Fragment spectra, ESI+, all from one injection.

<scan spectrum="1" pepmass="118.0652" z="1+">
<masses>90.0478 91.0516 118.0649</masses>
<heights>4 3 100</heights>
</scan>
The ion is C8H8N+. Confidence 1.00. tR 1.2 min.

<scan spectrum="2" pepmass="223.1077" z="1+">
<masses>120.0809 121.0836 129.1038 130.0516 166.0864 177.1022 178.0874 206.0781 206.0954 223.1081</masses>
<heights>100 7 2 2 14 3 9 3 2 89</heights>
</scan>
Level 3: C11H14N2O3 | [M+H]+ | Glycyl-L-phenylalanine or isomer | NCC(=O)NC(Cc1ccccc1)C(=O)O. Compound class: Carboxylic acids and derivatives. tR 0.8 min.
Peaks: 120.0809 = C8H10N+; 166.0864 = C9H12NO2+ (C2H3NO lost); 177.1022 = C10H13N2O+ (CH2O2 lost); 223.1081 = precursor

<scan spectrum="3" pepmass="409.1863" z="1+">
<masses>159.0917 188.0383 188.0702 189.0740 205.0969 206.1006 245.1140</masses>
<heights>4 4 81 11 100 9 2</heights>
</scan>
The ion is C22H25N4O4+. Class: Indoles and derivatives. Confidence 0.99. tR 1.0 min.
Peaks: 159.0917 = C10H11N2+; 188.0702 = C11H10NO2+; 205.0969 = C11H13N2O2+

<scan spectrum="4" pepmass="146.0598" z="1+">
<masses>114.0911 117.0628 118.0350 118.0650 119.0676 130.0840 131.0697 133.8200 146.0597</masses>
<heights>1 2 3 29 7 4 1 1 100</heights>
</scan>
The ion is C9H8NO+. Confidence 1.00. tR 1.0 min.
Peaks: 118.0650 = C8H8N+ (CO lost); 146.0597 = precursor

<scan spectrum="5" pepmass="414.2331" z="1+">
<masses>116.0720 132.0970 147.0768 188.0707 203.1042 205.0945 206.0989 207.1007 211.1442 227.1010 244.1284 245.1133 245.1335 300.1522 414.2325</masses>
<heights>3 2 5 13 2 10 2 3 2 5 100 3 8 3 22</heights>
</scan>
C18H32N5O6+; most likely C18H31N5O6 as [M+H]+. No structure assigned. Class: Polypeptides. Confidence 0.96. tR 1.2 min.
Peaks: 147.0768 = C5H11N2O3+; 188.0707 = C11H10NO2+; 227.1010 = C10H15N2O4+; 244.1284 = C10H18N3O4+; 414.2325 = precursor
Ranked candidates for C18H31N5O6 [M+H]+: 0.06 CC(N)C(=O)NC(C(=O)N1CCCC1C(=O)NC(CCC(N)=O)C(=O)O)C(C)C (in silico); 0.06 CCC(C)C(NC(=O)CN)C(=O)N1CCCC1C(=O)NC(CCC(N)=O)C(=O)O (in silico); 0.04 CC(C)CC(NC(=O)CN)C(=O)N1CCCC1C(=O)NC(CCC(N)=O)C(=O)O (in silico); 0.84 other

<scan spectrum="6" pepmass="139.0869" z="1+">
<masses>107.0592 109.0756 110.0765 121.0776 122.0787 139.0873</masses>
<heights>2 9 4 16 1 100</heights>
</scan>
C7H11N2O+; most likely C7H10N2O as [M+H]+. No structure assigned. Confidence 0.92. tR 1.1 min.
Peaks: 107.0592 = C6H7N2+ (CH4O lost); 109.0756 = C6H9N2+ (CH2O lost); 121.0776 = C7H9N2+ (H2O lost); 139.0873 = precursor
Ranked candidates for C7H10N2O [M+H]+: 0.26 2-(3-methylpyrazin-2-yl)ethanol, Cc1nccnc1CCO; 0.21 2-(6-methylpyrazin-2-yl)ethanol, Cc1cncc(CCO)n1; 0.05 2-(5-methylpyrazin-2-yl)ethanol, Cc1cnc(CCO)cn1; 0.03 3-(2-methyl-1H-imidazol-5-yl)prop-2-en-1-ol, Cc1ncc(C=CCO)[nH]1; 0.45 other

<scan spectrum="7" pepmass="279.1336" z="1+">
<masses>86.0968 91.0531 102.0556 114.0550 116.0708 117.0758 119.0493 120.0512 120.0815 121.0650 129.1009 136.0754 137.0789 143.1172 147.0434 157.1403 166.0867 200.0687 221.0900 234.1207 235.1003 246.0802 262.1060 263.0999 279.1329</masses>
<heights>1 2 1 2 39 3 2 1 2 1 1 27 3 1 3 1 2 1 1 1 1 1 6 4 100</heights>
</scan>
C14H18N2O4, [M+H]+: tyrosyl-proline or an isomer (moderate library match). NC(Cc1ccc(O)cc1)C(=O)N1CCCC1C(=O)O. Compound class: Organic acids and derivatives / Carboxylic acids and derivatives. tR 0.9 min.
Peaks: 86.0968 = C5H12N+; 91.0531 = C7H7+; 114.0550 = C5H8NO2+; 116.0708 = C5H10NO2+; 119.0493 = C8H7O+; 120.0815 = C8H10N+; 121.0650 = C8H9O+; 136.0754 = C8H10NO+; 147.0434 = C9H7O2+; 262.1060 = C14H16NO4+ (NH3 lost); 279.1329 = precursor

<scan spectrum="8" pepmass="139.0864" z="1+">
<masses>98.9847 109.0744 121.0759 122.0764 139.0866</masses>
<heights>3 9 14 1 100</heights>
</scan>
C7H11N2O+; most likely C7H10N2O as [M+H]+. No structure assigned. Confidence 0.94. tR 1.1 min.
Peaks: 109.0744 = C6H9N2+ (CH2O lost); 121.0759 = C7H9N2+ (H2O lost); 139.0866 = precursor

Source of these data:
Organism: Staphylococcus epidermidis
MS platform: maXis
Study design: Staphylococcus strains isolated from healthy human skin were cultured and their extracts analysed by LC-MS/MS. The data were used to find non-ribosomal peptides (e.g. lugdunin) by matching spectra to genomes. Some extracts were cleaned with a phospholipid removal kit and others were not.
Material: bacterial culture supernatant extract
Extract: methanol
Setting: healthy human skin isolate
Medium: Tryptic Soy Broth
Title: Staphylococcus healthy skin isolates
